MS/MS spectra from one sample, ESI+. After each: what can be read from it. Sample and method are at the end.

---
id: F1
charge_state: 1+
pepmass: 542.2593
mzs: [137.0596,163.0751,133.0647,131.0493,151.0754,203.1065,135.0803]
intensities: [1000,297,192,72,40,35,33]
annotation: ["C8H9O2+","C10H11O2+","C9H9O+","C9H7O+","C9H11O2+",null,null]
Annotation: Ion C26H40NO11+, likely [M+NH4]+ of C26H36O11; structure open. Confidence 0.97.
Possible structures for C26H36O11 [M+NH4]+ (probability): Secoisolariciresinol monoglucoside, COc1cc(CC(CO)C(COC2OC(CO)C(O)C(O)C2O)Cc2ccc(O)c(OC)c2)ccc1O: 0.19; COc1cc(CC(CO)C(CO)Cc2ccc(OC3OC(CO)C(O)C(O)C3O)c(OC)c2)ccc1O: 0.05; none of these: 0.76

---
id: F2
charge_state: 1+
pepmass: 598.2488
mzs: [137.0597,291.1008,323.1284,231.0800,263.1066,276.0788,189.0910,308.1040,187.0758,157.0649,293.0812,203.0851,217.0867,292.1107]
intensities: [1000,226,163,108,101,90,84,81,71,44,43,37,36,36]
annotation: ["C8H9O2+","C19H15O3+","C20H19O4+","C17H11O+","C18H15O2+",null,"C12H13O2+",null,"C12H11O2+","C11H9O+","C18H13O4+",null,null,null]
Annotation: Ion C28H40NO13+, likely [M+NH4]+ of C28H36O13; structure open. Confidence 0.98.

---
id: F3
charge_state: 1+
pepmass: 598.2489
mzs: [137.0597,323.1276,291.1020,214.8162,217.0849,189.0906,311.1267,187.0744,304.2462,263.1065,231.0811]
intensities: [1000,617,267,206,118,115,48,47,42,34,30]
annotation: ["C8H9O2+","C20H19O4+","C19H15O3+",null,null,"C12H13O2+",null,"C12H11O2+",null,null,null]
Annotation: Ion C28H40NO13+, likely [M+NH4]+ of C28H36O13; structure open. Confidence 0.97.
Possible structures for C28H36O13 [M+NH4]+ (probability): COc1cc(C(O)C2COC(c3ccc(OC4OC(CO)C(O)C(O)C4O)c(OC)c3)C2COC(C)=O)ccc1O: 0.08; COc1cc(CC2(OC(C)=O)COC(c3ccc(O)c(OC)c3)C2COC2OC(CO)C(O)C(O)C2O)ccc1O (in silico): 0.04; none of these: 0.88

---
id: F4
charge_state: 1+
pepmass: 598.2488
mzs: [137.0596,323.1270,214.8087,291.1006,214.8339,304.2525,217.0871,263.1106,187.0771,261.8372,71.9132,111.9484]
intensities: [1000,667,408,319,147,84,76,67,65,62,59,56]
annotation: ["C8H9O2+","C20H19O4+",null,"C19H15O3+",null,null,null,null,null,null,null,null]
Annotation: Ion C28H40NO13+, likely [M+NH4]+ of C28H36O13; structure open. Confidence 0.96.
Possible structures for C28H36O13 [M+NH4]+ (probability): COc1cc(C(O)C2COC(c3ccc(OC4OC(CO)C(O)C(O)C4O)c(OC)c3)C2COC(C)=O)ccc1O: 0.08; COc1cc(CC2(OC(C)=O)COC(c3ccc(O)c(OC)c3)C2COC2OC(CO)C(O)C(O)C2O)ccc1O (in silico): 0.04; none of these: 0.88

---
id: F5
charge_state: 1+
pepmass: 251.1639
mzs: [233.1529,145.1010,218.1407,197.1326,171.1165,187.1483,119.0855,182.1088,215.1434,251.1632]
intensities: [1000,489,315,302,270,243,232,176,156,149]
annotation: ["C15H21O2+ (loss of H2O)","C11H13+",null,"C15H17+ (loss of 3 H2O)","C13H15+ (loss of C2H8O3)","C14H19+ (loss of CH2O2 + H2O)","C9H11+","C14H14+•","C15H19O+ (loss of 2 H2O)","C15H23O3+ precursor"]
Annotation: Ion C15H23O3+, likely [M+H]+ of C15H22O3; structure open. Confidence 0.94.

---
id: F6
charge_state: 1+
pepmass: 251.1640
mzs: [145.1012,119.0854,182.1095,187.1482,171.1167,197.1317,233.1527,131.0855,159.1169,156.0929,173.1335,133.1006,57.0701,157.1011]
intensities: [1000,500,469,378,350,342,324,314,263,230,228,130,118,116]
annotation: ["C11H13+","C9H11+","C14H14+•","C14H19+ (loss of CH2O2 + H2O)","C13H15+ (loss of C2H8O3)","C15H17+ (loss of 3 H2O)","C15H21O2+ (loss of H2O)","C10H11+","C12H15+ (loss of C3H8O3)","C12H12+•",null,"C10H13+","C4H9+","C12H13+ (loss of C3H10O3)"]
Annotation: Ion C15H23O3+, likely [M+H]+ of C15H22O3; structure open. Confidence 0.96.

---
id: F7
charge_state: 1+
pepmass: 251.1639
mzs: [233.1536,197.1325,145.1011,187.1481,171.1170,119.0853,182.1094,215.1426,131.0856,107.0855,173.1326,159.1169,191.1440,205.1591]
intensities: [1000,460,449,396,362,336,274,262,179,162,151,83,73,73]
annotation: ["C15H21O2+ (loss of H2O)","C15H17+ (loss of 3 H2O)","C11H13+","C14H19+ (loss of CH2O2 + H2O)","C13H15+ (loss of C2H8O3)","C9H11+","C14H14+•","C15H19O+ (loss of 2 H2O)","C10H11+","C8H11+","C13H17+ (loss of C2H6O3)","C12H15+ (loss of C3H8O3)","C13H19O+ (loss of C2H4O2)","C14H21O+ (loss of CH2O2)"]
Annotation: Ion C15H23O3+, likely [M+H]+ of C15H22O3; structure open. Confidence 0.97.

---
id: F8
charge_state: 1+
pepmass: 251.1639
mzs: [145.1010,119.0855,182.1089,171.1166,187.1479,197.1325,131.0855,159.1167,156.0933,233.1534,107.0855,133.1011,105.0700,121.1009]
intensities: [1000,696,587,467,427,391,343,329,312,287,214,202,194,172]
annotation: ["C11H13+","C9H11+","C14H14+•","C13H15+ (loss of C2H8O3)","C14H19+ (loss of CH2O2 + H2O)","C15H17+ (loss of 3 H2O)","C10H11+","C12H15+ (loss of C3H8O3)","C12H12+•","C15H21O2+ (loss of H2O)","C8H11+","C10H13+","C8H9+","C9H13+"]
Annotation: Ion C15H23O3+, likely [M+H]+ of C15H22O3; structure open. Confidence 0.95.

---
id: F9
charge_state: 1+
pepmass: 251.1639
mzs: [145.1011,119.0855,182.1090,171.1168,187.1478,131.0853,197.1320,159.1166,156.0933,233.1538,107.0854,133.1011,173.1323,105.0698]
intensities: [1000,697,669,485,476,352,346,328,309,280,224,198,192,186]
annotation: ["C11H13+","C9H11+","C14H14+•","C13H15+ (loss of C2H8O3)","C14H19+ (loss of CH2O2 + H2O)","C10H11+","C15H17+ (loss of 3 H2O)","C12H15+ (loss of C3H8O3)","C12H12+•","C15H21O2+ (loss of H2O)","C8H11+","C10H13+","C13H17+ (loss of C2H6O3)","C8H9+"]
Annotation: Ion C15H23O3+, likely [M+H]+ of C15H22O3; structure open. Confidence 0.95.

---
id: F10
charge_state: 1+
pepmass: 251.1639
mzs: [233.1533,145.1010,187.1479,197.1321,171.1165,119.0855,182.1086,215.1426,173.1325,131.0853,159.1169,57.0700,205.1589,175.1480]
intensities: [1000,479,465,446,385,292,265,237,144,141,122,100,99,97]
annotation: ["C15H21O2+ (loss of H2O)","C11H13+","C14H19+ (loss of CH2O2 + H2O)","C15H17+ (loss of 3 H2O)","C13H15+ (loss of C2H8O3)","C9H11+","C14H14+•","C15H19O+ (loss of 2 H2O)","C13H17+ (loss of C2H6O3)","C10H11+","C12H15+ (loss of C3H8O3)","C4H9+","C14H21O+ (loss of CH2O2)","C13H19+ (loss of C2H4O3)"]
Annotation: Ion C15H23O3+, likely [M+H]+ of C15H22O3; structure open. Confidence 0.96.

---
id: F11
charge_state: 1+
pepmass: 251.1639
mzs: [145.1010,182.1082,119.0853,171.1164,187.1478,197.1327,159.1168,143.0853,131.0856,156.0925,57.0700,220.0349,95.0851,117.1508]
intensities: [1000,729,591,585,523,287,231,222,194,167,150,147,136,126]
annotation: ["C11H13+","C14H14+•","C9H11+","C13H15+ (loss of C2H8O3)","C14H19+ (loss of CH2O2 + H2O)","C15H17+ (loss of 3 H2O)","C12H15+ (loss of C3H8O3)",null,"C10H11+","C12H12+•","C4H9+",null,"C7H11+",null]
Annotation: Ion C15H23O3+, likely [M+H]+ of C15H22O3; structure open. Confidence 0.92.

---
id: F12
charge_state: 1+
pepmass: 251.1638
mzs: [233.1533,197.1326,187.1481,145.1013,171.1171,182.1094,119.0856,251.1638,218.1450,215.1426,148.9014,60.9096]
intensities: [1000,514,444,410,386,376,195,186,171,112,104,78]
annotation: ["C15H21O2+ (loss of H2O)","C15H17+ (loss of 3 H2O)","C14H19+ (loss of CH2O2 + H2O)","C11H13+","C13H15+ (loss of C2H8O3)","C14H14+•","C9H11+","C15H23O3+ precursor",null,"C15H19O+ (loss of 2 H2O)",null,null]
Annotation: Ion C15H23O3+, likely [M+H]+ of C15H22O3; structure open. Confidence 0.94.

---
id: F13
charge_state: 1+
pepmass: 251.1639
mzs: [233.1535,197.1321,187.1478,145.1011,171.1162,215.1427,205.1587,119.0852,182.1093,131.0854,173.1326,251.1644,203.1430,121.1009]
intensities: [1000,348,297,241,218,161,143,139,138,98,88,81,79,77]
annotation: ["C15H21O2+ (loss of H2O)","C15H17+ (loss of 3 H2O)","C14H19+ (loss of CH2O2 + H2O)","C11H13+","C13H15+ (loss of C2H8O3)","C15H19O+ (loss of 2 H2O)","C14H21O+ (loss of CH2O2)","C9H11+","C14H14+•","C10H11+","C13H17+ (loss of C2H6O3)","C15H23O3+ precursor","C14H19O+ (loss of CH4O2)","C9H13+"]
Annotation: Ion C15H23O3+, likely [M+H]+ of C15H22O3; structure open. Confidence 0.96.

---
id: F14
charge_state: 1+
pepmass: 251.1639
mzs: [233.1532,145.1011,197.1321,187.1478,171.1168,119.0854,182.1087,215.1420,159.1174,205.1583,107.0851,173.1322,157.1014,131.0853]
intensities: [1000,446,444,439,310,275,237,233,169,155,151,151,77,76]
annotation: ["C15H21O2+ (loss of H2O)","C11H13+","C15H17+ (loss of 3 H2O)","C14H19+ (loss of CH2O2 + H2O)","C13H15+ (loss of C2H8O3)","C9H11+","C14H14+•",null,"C12H15+ (loss of C3H8O3)","C14H21O+ (loss of CH2O2)","C8H11+","C13H17+ (loss of C2H6O3)","C12H13+ (loss of C3H10O3)","C10H11+"]
Annotation: Ion C15H23O3+, likely [M+H]+ of C15H22O3; structure open. Confidence 0.97.

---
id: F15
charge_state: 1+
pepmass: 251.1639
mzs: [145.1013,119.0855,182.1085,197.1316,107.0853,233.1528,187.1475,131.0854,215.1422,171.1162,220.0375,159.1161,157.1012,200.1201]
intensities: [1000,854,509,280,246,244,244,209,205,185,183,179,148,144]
annotation: ["C11H13+","C9H11+","C14H14+•","C15H17+ (loss of 3 H2O)","C8H11+","C15H21O2+ (loss of H2O)","C14H19+ (loss of CH2O2 + H2O)","C10H11+","C15H19O+ (loss of 2 H2O)","C13H15+ (loss of C2H8O3)",null,"C12H15+ (loss of C3H8O3)","C12H13+ (loss of C3H10O3)","C14H16O+•"]
Annotation: Ion C15H23O3+, likely [M+H]+ of C15H22O3; structure open. Confidence 0.93.

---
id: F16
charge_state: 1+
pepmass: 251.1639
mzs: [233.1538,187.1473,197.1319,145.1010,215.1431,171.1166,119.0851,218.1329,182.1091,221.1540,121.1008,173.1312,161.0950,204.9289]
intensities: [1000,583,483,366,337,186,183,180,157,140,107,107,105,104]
annotation: ["C15H21O2+ (loss of H2O)","C14H19+ (loss of CH2O2 + H2O)","C15H17+ (loss of 3 H2O)","C11H13+","C15H19O+ (loss of 2 H2O)","C13H15+ (loss of C2H8O3)","C9H11+",null,"C14H14+•","C14H21O2+ (loss of CH2O)","C9H13+",null,null,null]
Annotation: Ion C15H23O3+, likely [M+H]+ of C15H22O3; structure open. Confidence 0.93.

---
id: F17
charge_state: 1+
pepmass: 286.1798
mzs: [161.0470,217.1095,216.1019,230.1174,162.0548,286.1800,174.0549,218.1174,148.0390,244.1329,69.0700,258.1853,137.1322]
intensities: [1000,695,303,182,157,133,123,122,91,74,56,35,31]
annotation: ["C9H7NO2+•","C13H15NO2+•","C13H14NO2+ (loss of C5H10)","C14H16NO2+ (loss of C4H8)","C9H8NO2+","C18H24NO2+ precursor","C10H8NO2+","C13H16NO2+ (loss of C5H8)","C8H6NO2+","C15H18NO2+ (loss of C3H6)","C5H9+",null,null]
Annotation: Ion C18H24NO2+, likely [M+H]+ of C18H23NO2; structure open. Confidence 0.96.
Possible structures for C18H23NO2 [M+H]+ (probability): C=CC(C)(C)C1(CC=C(C)C)C(=O)Nc2cc(O)ccc21: 0.37; none of these: 0.63

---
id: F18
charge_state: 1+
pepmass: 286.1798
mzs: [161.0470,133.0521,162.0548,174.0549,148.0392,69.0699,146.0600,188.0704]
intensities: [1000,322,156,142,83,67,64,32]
annotation: ["C9H7NO2+•","C8H7NO+•","C9H8NO2+","C10H8NO2+","C8H6NO2+","C5H9+","C9H8NO+",null]
Annotation: Ion C18H24NO2+, likely [M+H]+ of C18H23NO2; structure open. Confidence 0.93.
Possible structures for C18H23NO2 [M+H]+ (probability): C=CC(C)(C)C1(CC=C(C)C)C(=O)Nc2cc(O)ccc21: 0.37; none of these: 0.63

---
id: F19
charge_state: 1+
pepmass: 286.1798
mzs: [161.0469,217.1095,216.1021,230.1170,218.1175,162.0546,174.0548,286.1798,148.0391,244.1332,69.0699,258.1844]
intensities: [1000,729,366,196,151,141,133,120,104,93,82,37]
annotation: ["C9H7NO2+•","C13H15NO2+•","C13H14NO2+ (loss of C5H10)","C14H16NO2+ (loss of C4H8)","C13H16NO2+ (loss of C5H8)","C9H8NO2+","C10H8NO2+","C18H24NO2+ precursor","C8H6NO2+","C15H18NO2+ (loss of C3H6)","C5H9+",null]
Annotation: Ion C18H24NO2+, likely [M+H]+ of C18H23NO2; structure open. Confidence 0.96.
Possible structures for C18H23NO2 [M+H]+ (probability): C=CC(C)(C)C1(CC=C(C)C)C(=O)Nc2cc(O)ccc21: 0.37; none of these: 0.63

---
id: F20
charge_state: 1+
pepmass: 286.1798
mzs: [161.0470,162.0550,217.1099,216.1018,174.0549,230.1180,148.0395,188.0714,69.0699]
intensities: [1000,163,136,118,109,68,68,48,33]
annotation: ["C9H7NO2+•","C9H8NO2+","C13H15NO2+•","C13H14NO2+ (loss of C5H10)","C10H8NO2+","C14H16NO2+ (loss of C4H8)","C8H6NO2+","C11H10NO2+ (loss of C7H14)",null]
Annotation: Ion C18H24NO2+, likely [M+H]+ of C18H23NO2; structure open. Confidence 0.97.
Possible structures for C18H23NO2 [M+H]+ (probability): C=CC(C)(C)C1(CC=C(C)C)C(=O)Nc2cc(O)ccc21: 0.37; none of these: 0.63

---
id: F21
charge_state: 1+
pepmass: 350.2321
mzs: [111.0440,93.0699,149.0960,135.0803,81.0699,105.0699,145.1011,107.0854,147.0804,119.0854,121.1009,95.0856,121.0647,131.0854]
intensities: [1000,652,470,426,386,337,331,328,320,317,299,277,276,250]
annotation: ["C6H7O2+","C7H9+","C10H13O+","C9H11O+","C6H9+","C8H9+","C11H13+","C8H11+","C10H11O+","C9H11+","C9H13+","C7H11+","C8H9O+","C10H11+"]
Annotation: Ion C20H32NO4+, likely [M+NH4]+ of C20H28O4; structure open. Confidence 0.98.
Possible structures for C20H28O4 [M+NH4]+ (probability): CC(C)=CCCC(=CCCC(C)=CCC1OC(=O)C=C1C)C(=O)O: 0.09; CC(=CC1CC(C)=CC(=O)O1)CCCC(C)C1=CC(=O)C(C)(C)O1: 0.05; CC(=CC1CC(C)=COC1=O)CCCC(C)C1=CC(=O)C(C)(C)O1: 0.05; none of these: 0.81

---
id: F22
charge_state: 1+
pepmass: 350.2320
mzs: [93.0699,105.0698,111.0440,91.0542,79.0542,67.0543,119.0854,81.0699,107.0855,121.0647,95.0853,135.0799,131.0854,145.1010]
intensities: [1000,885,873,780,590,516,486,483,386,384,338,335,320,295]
annotation: ["C7H9+","C8H9+","C6H7O2+","C7H7+","C6H7+","C5H7+","C9H11+","C6H9+","C8H11+","C8H9O+","C7H11+","C9H11O+","C10H11+","C11H13+"]
Annotation: Ion C20H32NO4+, likely [M+NH4]+ of C20H28O4; structure open. Confidence 0.97.

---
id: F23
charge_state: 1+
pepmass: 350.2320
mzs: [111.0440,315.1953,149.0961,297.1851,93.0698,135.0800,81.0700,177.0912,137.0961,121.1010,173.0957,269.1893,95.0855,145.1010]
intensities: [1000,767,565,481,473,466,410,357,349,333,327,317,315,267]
annotation: ["C6H7O2+","C20H27O3+ (loss of H2O + NH3)","C10H13O+","C20H25O2+ (loss of 2 H2O + NH3)","C7H9+","C9H11O+","C6H9+","C11H13O2+","C9H13O+","C9H13+","C12H13O+","C19H25O+ (loss of CH7NO3)","C7H11+","C11H13+"]
Annotation: Ion C20H32NO4+, likely [M+NH4]+ of C20H28O4; structure open. Confidence 0.99.
Possible structures for C20H28O4 [M+NH4]+ (probability): CC(C)=CCCC(=CCCC(C)=CCC1OC(=O)C=C1C)C(=O)O: 0.18; CC(=CC1CC(C)=CC(=O)O1)CCCC(C)C1=CC(=O)C(C)(C)O1: 0.12; none of these: 0.70

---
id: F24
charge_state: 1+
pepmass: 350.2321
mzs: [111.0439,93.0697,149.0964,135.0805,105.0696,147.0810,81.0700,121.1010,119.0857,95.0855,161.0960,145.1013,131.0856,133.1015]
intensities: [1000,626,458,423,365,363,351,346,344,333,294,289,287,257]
annotation: ["C6H7O2+","C7H9+","C10H13O+","C9H11O+","C8H9+","C10H11O+","C6H9+","C9H13+","C9H11+","C7H11+","C11H13O+","C11H13+","C10H11+","C10H13+"]
Annotation: Ion C20H32NO4+, likely [M+NH4]+ of C20H28O4; structure open. Confidence 0.98.
Possible structures for C20H28O4 [M+NH4]+ (probability): CC(C)=CCCC(=CCCC(C)=CCC1OC(=O)C=C1C)C(=O)O: 0.09; CC(=CC1CC(C)=CC(=O)O1)CCCC(C)C1=CC(=O)C(C)(C)O1: 0.05; CC(=CC1CC(C)=COC1=O)CCCC(C)C1=CC(=O)C(C)(C)O1: 0.05; none of these: 0.81

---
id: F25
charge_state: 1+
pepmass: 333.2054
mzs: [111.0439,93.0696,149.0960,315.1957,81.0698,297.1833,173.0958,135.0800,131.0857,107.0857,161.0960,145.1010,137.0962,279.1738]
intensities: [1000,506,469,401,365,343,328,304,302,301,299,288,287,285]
annotation: ["C6H7O2+","C7H9+","C10H13O+","C20H27O3+ (loss of H2O)","C6H9+",null,"C12H13O+","C9H11O+","C10H11+","C8H11+","C11H13O+","C11H13+","C9H13O+","C20H23O+ (loss of 3 H2O)"]
Annotation: Composition C20H29O4+; not identified further. Confidence 1.00.

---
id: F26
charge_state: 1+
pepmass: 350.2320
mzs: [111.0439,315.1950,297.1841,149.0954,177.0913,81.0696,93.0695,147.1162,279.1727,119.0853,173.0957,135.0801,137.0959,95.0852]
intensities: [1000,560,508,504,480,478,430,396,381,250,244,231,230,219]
annotation: ["C6H7O2+","C20H27O3+ (loss of H2O + NH3)","C20H25O2+ (loss of 2 H2O + NH3)","C10H13O+","C11H13O2+","C6H9+","C7H9+","C11H15+",null,"C9H11+","C12H13O+","C9H11O+","C9H13O+","C7H11+"]
Annotation: Ion C20H32NO4+, likely [M+NH4]+ of C20H28O4; structure open. Confidence 0.97.
Possible structures for C20H28O4 [M+NH4]+ (probability): CC(C)=CCCC(=CCCC(C)=CCC1OC(=O)C=C1C)C(=O)O: 0.18; CC(=CC1CC(C)=CC(=O)O1)CCCC(C)C1=CC(=O)C(C)(C)O1: 0.12; none of these: 0.70

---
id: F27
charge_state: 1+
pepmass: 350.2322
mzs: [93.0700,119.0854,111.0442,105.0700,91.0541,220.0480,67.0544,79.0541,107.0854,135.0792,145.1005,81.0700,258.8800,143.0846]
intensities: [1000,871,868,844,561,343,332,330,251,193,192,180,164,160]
annotation: ["C7H9+","C9H11+","C6H7O2+","C8H9+","C7H7+",null,"C5H7+","C6H7+","C8H11+",null,"C11H13+","C6H9+",null,"C11H11+"]
Annotation: Ion C20H32NO4+, likely [M+NH4]+ of C20H28O4; structure open. Confidence 0.94.
